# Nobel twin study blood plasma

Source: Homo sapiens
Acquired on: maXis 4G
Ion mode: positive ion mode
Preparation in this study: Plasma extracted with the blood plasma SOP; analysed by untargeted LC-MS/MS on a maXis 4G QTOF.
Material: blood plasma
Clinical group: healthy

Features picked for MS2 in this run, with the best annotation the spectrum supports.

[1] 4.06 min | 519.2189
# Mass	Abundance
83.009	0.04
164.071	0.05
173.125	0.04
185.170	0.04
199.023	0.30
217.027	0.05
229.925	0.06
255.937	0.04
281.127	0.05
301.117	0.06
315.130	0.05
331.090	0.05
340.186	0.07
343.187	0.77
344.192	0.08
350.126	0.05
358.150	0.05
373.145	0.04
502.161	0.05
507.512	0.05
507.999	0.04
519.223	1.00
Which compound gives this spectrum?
No annotation.

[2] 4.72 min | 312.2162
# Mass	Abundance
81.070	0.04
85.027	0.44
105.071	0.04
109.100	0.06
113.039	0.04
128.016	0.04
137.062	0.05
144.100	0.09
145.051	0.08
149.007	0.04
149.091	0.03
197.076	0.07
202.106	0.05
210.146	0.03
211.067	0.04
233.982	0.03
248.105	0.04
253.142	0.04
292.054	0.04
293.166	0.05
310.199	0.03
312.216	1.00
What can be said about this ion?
Fragments are those of a acylcarnitine. Mass fits CAR 10:2, C17H29NO4, as [M+H]+.
Fragment ions: 81.070: C6H9+; 85.027: C4H5O2+; 109.100: C8H13+; 113.039: C9H5+; 145.051: C9H7NO+•; 202.106: C9H16NO4+; 253.142: C14H21O4+ (C3H9N lost); 312.216: C17H30NO4+ precursor

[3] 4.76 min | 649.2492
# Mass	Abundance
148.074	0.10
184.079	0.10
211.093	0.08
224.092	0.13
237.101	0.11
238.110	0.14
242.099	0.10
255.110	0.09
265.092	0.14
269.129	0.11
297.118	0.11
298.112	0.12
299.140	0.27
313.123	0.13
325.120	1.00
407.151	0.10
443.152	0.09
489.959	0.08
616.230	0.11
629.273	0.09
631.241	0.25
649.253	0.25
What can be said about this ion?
C30H37F3N6O5P+ fits the precursor and fragments; [M+H]+ of C30H36F3N6O5P. Structure not assigned.

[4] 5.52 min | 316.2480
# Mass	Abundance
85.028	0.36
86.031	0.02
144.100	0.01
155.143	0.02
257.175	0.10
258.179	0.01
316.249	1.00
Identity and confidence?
Ion formula C17H34NO4+; adduct and structure open. Likely class: Fatty Acyls.
Fragment ions: 85.028: C4H5O2+; 155.143: C10H19O+; 316.249: C17H34NO4+ precursor

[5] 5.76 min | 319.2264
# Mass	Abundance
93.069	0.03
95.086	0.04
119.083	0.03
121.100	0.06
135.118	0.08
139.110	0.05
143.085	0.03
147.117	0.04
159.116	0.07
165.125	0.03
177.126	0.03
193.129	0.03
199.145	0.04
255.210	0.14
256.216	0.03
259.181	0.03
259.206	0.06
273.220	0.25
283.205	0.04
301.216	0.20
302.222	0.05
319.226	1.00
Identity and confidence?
Ion formula C20H31O3+; adduct and structure open.
Fragment ions: 93.069: C7H9+; 95.086: C7H11+; 121.100: C9H13+; 143.085: C11H11+; 147.117: C11H15+; 159.116: C12H15+; 255.210: C19H27+ (CH2O2 + H2O lost); 273.220: C19H29O+ (CH2O2 lost); 283.205: C20H27O+ (2 H2O lost); 301.216: C20H29O2+ (H2O lost); 319.226: C20H31O3+ precursor
Candidates for C20H30O3 [M+H]+, with the chance of each: Isosteviol, CC12CCC3C(CCC4C(C)(C(=O)O)CCCC34C)(CC1=O)C2 0.10; Steviol, C=C1CC23CCC4C(C)(C(=O)O)CCCC4(C)C2CCC1(O)C3 0.05; something else 0.85

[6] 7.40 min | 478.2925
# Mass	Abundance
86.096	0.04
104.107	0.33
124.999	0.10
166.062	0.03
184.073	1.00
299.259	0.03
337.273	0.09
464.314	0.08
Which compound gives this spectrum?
Ion formula C23H45NO7P+; adduct and structure open. Likely class: Glycerophospholipids.
Fragment ions: 86.096: C5H12N+; 104.107: C5H14NO+; 124.999: C2H6O4P+; 184.073: C5H15NO4P+; 337.273: C21H37O3+

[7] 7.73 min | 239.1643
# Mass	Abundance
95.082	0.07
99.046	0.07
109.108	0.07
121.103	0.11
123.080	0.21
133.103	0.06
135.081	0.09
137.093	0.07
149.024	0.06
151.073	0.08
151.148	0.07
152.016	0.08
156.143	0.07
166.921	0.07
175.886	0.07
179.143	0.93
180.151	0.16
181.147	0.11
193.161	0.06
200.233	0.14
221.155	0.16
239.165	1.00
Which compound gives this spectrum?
Ion formula C14H23O3+; adduct and structure open.
Fragment ions: 123.080: C8H11O+; 151.148: C11H19+ (C3H4O3 lost); 179.143: C12H19O+ (C2H4O2 lost); 239.165: C14H23O3+ precursor

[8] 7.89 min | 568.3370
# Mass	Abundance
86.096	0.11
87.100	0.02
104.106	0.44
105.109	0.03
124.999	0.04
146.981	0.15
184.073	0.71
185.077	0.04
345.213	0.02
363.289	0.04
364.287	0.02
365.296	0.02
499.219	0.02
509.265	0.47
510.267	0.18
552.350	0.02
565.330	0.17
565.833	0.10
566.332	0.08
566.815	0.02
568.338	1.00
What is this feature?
Ion formula C28H52NNaO7P+; adduct and structure open. Likely class: Glycerophospholipids.
Fragment ions: 86.096: C5H12N+; 104.106: C5H14NO+; 146.981: C2H5NaO4P+; 363.289: C23H39O3+; 568.338: C28H52NNaO7P+ precursor

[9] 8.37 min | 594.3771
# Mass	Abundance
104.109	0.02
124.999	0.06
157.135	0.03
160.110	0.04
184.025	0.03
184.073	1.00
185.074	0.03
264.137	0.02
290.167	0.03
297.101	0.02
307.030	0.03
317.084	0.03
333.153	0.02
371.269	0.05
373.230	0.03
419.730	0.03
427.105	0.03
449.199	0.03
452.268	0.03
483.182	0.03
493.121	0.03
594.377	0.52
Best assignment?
Ion formula C29H57NO9P+; adduct and structure open. Likely class: Glycerophospholipids.
Fragment ions: 124.999: C2H6O4P+; 184.073: C5H15NO4P+; 594.377: C29H57NO9P+ precursor

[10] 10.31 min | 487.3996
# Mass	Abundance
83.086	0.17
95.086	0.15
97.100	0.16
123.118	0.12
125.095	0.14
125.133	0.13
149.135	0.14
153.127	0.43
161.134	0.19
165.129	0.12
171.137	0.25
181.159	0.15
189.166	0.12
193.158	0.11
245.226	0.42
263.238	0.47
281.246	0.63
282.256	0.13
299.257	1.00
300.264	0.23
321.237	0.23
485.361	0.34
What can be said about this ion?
Likely formula C28H54O6 ([M+H]+, ion C28H55O6+). Likely class: Fatty Acyls.
Fragment ions: 95.086: C7H11+; 97.100: C7H13+; 153.127: C10H17O+; 171.137: C10H19O2+; 181.159: C12H21O+; 193.158: C13H21O+; 245.226: C18H29+; 281.246: C18H33O2+; 299.257: C18H35O3+

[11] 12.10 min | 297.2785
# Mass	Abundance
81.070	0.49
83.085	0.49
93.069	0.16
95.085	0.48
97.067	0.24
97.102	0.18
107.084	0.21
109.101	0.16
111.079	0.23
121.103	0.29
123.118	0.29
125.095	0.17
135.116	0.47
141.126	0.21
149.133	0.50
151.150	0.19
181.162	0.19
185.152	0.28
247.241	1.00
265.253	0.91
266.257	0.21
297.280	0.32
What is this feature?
Ion formula C19H37O2+; adduct and structure open.
Fragment ions: 81.070: C6H9+; 83.085: C6H11+; 93.069: C7H9+; 95.085: C7H11+; 109.101: C8H13+; 111.079: C7H11O+; 135.116: C10H15+; 149.133: C11H17+; 247.241: C18H31+ (CH6O2 lost); 297.280: C19H37O2+ precursor
